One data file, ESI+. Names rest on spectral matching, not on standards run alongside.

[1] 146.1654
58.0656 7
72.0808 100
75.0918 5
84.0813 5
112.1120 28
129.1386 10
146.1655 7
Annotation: [M+H]+, C7H19N3, NCCCCNCCCN, spermidine [level 2]. Belongs to Organic nitrogen compounds / Organonitrogen compounds. RT = 12.0 min Collision energy 30.
Peak assignments: 146.1655 C7H20N3+ precursor | 129.1386 C7H17N2+ (NH3 lost) | 75.0918 C3H11N2+ (C4H9N lost) | 72.0808 C4H10N+ (C3H10N2 lost) | 58.0656 C3H8N+ (C4H12N2 lost)

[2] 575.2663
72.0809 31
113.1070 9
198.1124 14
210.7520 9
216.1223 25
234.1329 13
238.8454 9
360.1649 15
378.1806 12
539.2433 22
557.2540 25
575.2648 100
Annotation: Ion C25H33F2N10O4+; neutral C25H32F2N10O4, RDBE 14; structure open. RT = 12.0 min Collision energy 30.
Peak assignments: 575.2648 C25H33F2N10O4+ precursor | 557.2540 C25H31F2N10O3+ (H2O lost) | 539.2433 C25H29F2N10O2+ (2 H2O lost) | 198.1124 C10H16NO3+ | 113.1070 C6H13N2+ | 72.0809 C4H10N+

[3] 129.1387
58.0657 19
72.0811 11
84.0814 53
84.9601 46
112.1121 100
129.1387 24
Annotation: Ion formula C7H17N2+; adduct and structure open. Likely class: Organonitrogen compounds. May be an in-source fragment. RT = 12.0 min Collision energy 30.
Peak assignments: 129.1387 C7H17N2+ precursor | 112.1121 C7H14N+ (NH3 lost) | 84.0814 C5H10N+ (C2H7N lost) | 72.0811 C4H10N+ (C3H7N lost) | 58.0657 C3H8N+ (C4H9N lost)

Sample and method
MS platform: Thermo Q Exactive HF hybrid Orbitrap
Run type: pooled QC
This injection: chromatography: HILIC; XBridge BEH Amide (100 x 2.1mm,2.5um); material: Feces
Dataset: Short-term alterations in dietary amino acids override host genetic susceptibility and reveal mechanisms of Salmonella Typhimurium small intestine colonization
